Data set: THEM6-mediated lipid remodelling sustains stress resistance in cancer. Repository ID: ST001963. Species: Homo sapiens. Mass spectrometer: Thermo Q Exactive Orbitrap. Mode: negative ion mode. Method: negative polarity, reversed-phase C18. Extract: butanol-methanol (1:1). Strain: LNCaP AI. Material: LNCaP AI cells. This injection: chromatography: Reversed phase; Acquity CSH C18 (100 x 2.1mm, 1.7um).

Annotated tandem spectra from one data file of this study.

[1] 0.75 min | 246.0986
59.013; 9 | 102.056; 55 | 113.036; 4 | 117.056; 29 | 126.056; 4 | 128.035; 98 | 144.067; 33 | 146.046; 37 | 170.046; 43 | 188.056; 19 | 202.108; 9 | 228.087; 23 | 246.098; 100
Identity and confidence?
Ion C10H16NO6-, likely [M-H]- of C10H17NO6; structure open. Class: Carboxylic acids and derivatives. (p = 0.85).
Fragment ions: m/z 59.013 C2H3O2- (C8H13NO4 lost) | m/z 102.056 C4H8NO2- (C6H8O4 lost) | m/z 117.056 C5H9O3- (C5H7NO3 lost) | m/z 126.056 C6H8NO2- (C4H8O4 lost) | m/z 128.035 C5H6NO3- (C5H10O3 lost) | m/z 144.067 C6H10NO3- (C4H6O3 lost) | m/z 146.046 C5H8NO4- (C5H8O2 lost) | m/z 170.046 C7H8NO4- (C3H8O2 lost) | m/z 188.056 C7H10NO5- (C3H6O lost) | m/z 202.108 C9H16NO4- (CO2 lost) | m/z 228.087 C10H14NO5- (H2O lost) | m/z 246.098 C10H16NO6- precursor
Ranked candidates for C10H17NO6 [M-H]-: 2-[(3-hydroxy-3-methylbutanoyl)amino]pentanedioic acid, CC(C)(O)CC(=O)NC(CCC(=O)O)C(=O)O: 27% | 3-hydroxypentanoyl glutamic acid, CCC(O)CC(=O)NC(CCC(=O)O)C(=O)O (in silico): 7% | not listed: 66%

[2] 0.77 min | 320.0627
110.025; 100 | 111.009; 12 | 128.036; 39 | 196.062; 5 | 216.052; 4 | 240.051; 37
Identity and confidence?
Ion C11H14NO10-, likely [M-H]- of C11H15NO10; structure open. Class: Carboxylic acids and derivatives. (p = 0.99).
Fragment ions: m/z 110.025 C5H4NO2- | m/z 111.009 C5H3O3- | m/z 128.036 C5H6NO3- (C6H8O7 lost) | m/z 196.062 C9H10NO4- (C2H4O6 lost) | m/z 216.052 C8H10NO6- (C3H4O4 lost) | m/z 240.051 C10H10NO6- (CH4O4 lost)
Ranked candidates for C11H15NO10 [M-H]-: O=C(O)CCC(NC(=O)CC(O)(CC(=O)O)C(=O)O)C(=O)O: 47% | O=C(O)CCC(NC(=O)C(O)(CC(=O)O)CC(=O)O)C(=O)O: 30% | not listed: 23%

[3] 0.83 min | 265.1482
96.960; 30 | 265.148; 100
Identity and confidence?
Ion C12H25O4S-, likely [M-H]- of C12H26O4S; structure open. (p = 0.92).
Fragment ions: m/z 96.960 HO4S- (C12H24 lost) | m/z 265.148 C12H25O4S- precursor
Ranked candidates for C12H26O4S [M-H]-: Dodecyl sulfate, CCCCCCCCCCCCOS(=O)(=O)O: 30% | dodecan-5-yl hydrogen sulfate, CCCCCCCC(CCCC)OS(=O)(=O)O: 5% | dodecan-4-yl hydrogen sulfate, CCCCCCCCC(CCC)OS(=O)(=O)O: 4% | dodecan-6-yl hydrogen sulfate, CCCCCCC(CCCCC)OS(=O)(=O)O: 3% | not listed: 58%

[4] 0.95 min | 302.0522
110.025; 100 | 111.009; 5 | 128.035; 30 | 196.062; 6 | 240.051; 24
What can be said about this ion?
Ion C11H12NO9-, likely [M-H]- of C11H13NO9; structure open. Class: Carboxylic acids and derivatives. (p = 0.98).
Fragment ions: m/z 110.025 C5H4NO2- (C6H8O7 lost) | m/z 111.009 C5H3O3- (C6H9NO6 lost) | m/z 128.035 C5H6NO3- (C6H6O6 lost) | m/z 196.062 C9H10NO4- (C2H2O5 lost) | m/z 240.051 C10H10NO6- (CH2O3 lost)
Ranked candidates for C11H13NO9 [M-H]-: O=C(O)CCC(C(=O)O)N1C(=O)CC(O)(CC(=O)O)C1=O: 12% | O=C(O)C=C(CC(=O)NC(CCC(=O)O)C(=O)O)C(=O)O (in silico): 11% | not listed: 77%

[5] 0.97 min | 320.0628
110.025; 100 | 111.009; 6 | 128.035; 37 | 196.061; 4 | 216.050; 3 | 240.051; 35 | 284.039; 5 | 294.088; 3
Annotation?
Ion C11H14NO10-, likely [M-H]- of C11H15NO10; structure open. (p = 1.00).
Fragment ions: m/z 110.025 C5H4NO2- | m/z 111.009 C5H3O3- | m/z 128.035 C5H6NO3- (C6H8O7 lost) | m/z 240.051 C10H10NO6- (CH4O4 lost)
Ranked candidates for C11H15NO10 [M-H]-: O=C(O)CCC(NC(=O)CC(O)(CC(=O)O)C(=O)O)C(=O)O: 47% | O=C(O)CCC(NC(=O)C(O)(CC(=O)O)CC(=O)O)C(=O)O: 30% | not listed: 23%

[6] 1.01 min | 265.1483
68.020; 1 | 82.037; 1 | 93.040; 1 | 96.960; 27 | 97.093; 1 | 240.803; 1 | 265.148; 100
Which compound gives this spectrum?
Ion C12H25O4S-, likely [M-H]- of C12H26O4S; structure open. (p = 0.96).
Fragment ions: m/z 96.960 HO4S- (C12H24 lost) | m/z 265.148 C12H25O4S- precursor
Ranked candidates for C12H26O4S [M-H]-: Dodecyl sulfate, CCCCCCCCCCCCOS(=O)(=O)O: 30% | dodecan-5-yl hydrogen sulfate, CCCCCCCC(CCCC)OS(=O)(=O)O: 5% | dodecan-4-yl hydrogen sulfate, CCCCCCCCC(CCC)OS(=O)(=O)O: 4% | dodecan-6-yl hydrogen sulfate, CCCCCCC(CCCCC)OS(=O)(=O)O: 3% | not listed: 58%

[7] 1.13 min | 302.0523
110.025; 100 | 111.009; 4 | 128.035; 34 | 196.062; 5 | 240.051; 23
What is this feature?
Ion C11H12NO9-, likely [M-H]- of C11H13NO9; structure open. (p = 0.98).
Fragment ions: m/z 110.025 C5H4NO2- (C6H8O7 lost) | m/z 111.009 C5H3O3- (C6H9NO6 lost) | m/z 128.035 C5H6NO3- (C6H6O6 lost) | m/z 196.062 C9H10NO4- (C2H2O5 lost) | m/z 240.051 C10H10NO6- (CH2O3 lost)
Ranked candidates for C11H13NO9 [M-H]-: O=C(O)CCC(C(=O)O)N1C(=O)CC(O)(CC(=O)O)C1=O: 12% | O=C(O)C=C(CC(=O)NC(CCC(=O)O)C(=O)O)C(=O)O (in silico): 11% | not listed: 77%

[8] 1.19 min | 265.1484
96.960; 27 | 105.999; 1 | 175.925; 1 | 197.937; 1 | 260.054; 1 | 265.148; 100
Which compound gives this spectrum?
Ion C12H25O4S-, likely [M-H]- of C12H26O4S; structure open. (p = 0.92).
Fragment ions: m/z 96.960 HO4S- (C12H24 lost) | m/z 265.148 C12H25O4S- precursor
Ranked candidates for C12H26O4S [M-H]-: Dodecyl sulfate, CCCCCCCCCCCCOS(=O)(=O)O: 30% | dodecan-5-yl hydrogen sulfate, CCCCCCCC(CCCC)OS(=O)(=O)O: 5% | dodecan-4-yl hydrogen sulfate, CCCCCCCCC(CCC)OS(=O)(=O)O: 4% | dodecan-6-yl hydrogen sulfate, CCCCCCC(CCCCC)OS(=O)(=O)O: 3% | not listed: 58%

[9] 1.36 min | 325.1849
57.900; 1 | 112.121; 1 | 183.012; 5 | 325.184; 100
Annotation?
Ion C18H29O3S-, likely [M-H]- of C18H30O3S; structure open. (p = 0.92).
Fragment ions: m/z 183.012 C8H7O3S- (C10H22 lost) | m/z 325.184 C18H29O3S- precursor
Ranked candidates for C18H30O3S [M-H]-: Dodecylbenzenesulfonic acid, CCCCCCCCCCCCc1ccc(S(=O)(=O)O)cc1: 30% | 4-dodecan-3-ylbenzenesulfonic acid, CCCCCCCCCC(CC)c1ccc(S(=O)(=O)O)cc1: 13% | 2-dodecylbenzenesulfonic acid, CCCCCCCCCCCCc1ccccc1S(=O)(=O)O: 8% | not listed: 49%

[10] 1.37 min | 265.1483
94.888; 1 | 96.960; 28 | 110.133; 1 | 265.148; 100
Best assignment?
Ion C12H25O4S-, likely [M-H]- of C12H26O4S; structure open. (p = 0.92).
Fragment ions: m/z 96.960 HO4S- (C12H24 lost) | m/z 265.148 C12H25O4S- precursor
Ranked candidates for C12H26O4S [M-H]-: Dodecyl sulfate, CCCCCCCCCCCCOS(=O)(=O)O: 30% | dodecan-5-yl hydrogen sulfate, CCCCCCCC(CCCC)OS(=O)(=O)O: 4% | dodecan-4-yl hydrogen sulfate, CCCCCCCCC(CCC)OS(=O)(=O)O: 3% | dodecan-6-yl hydrogen sulfate, CCCCCCC(CCCCC)OS(=O)(=O)O: 3% | not listed: 60%

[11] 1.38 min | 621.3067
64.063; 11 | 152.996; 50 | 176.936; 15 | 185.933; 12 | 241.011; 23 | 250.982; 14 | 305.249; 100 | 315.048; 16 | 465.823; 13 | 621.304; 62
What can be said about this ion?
Fragments are those of a lysophosphatidylinositol. Mass fits LPI 20:3, C29H51O12P, as [M-H]-. The chain is known only by its carbons and double bonds.
Fragment ions: m/z 152.996 C3H6O5P- | m/z 241.011 C6H10O8P- | m/z 305.249 C20H33O2- | m/z 315.048 C9H16O10P- | m/z 621.304 C29H50O12P- precursor

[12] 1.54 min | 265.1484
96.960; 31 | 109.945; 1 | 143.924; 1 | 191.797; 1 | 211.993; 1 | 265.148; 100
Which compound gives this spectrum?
Ion C12H25O4S-, likely [M-H]- of C12H26O4S; structure open. (p = 0.92).
Fragment ions: m/z 96.960 HO4S- (C12H24 lost) | m/z 265.148 C12H25O4S- precursor
Ranked candidates for C12H26O4S [M-H]-: Dodecyl sulfate, CCCCCCCCCCCCOS(=O)(=O)O: 30% | dodecan-5-yl hydrogen sulfate, CCCCCCCC(CCCC)OS(=O)(=O)O: 5% | dodecan-4-yl hydrogen sulfate, CCCCCCCCC(CCC)OS(=O)(=O)O: 4% | dodecan-6-yl hydrogen sulfate, CCCCCCC(CCCCC)OS(=O)(=O)O: 3% | not listed: 58%
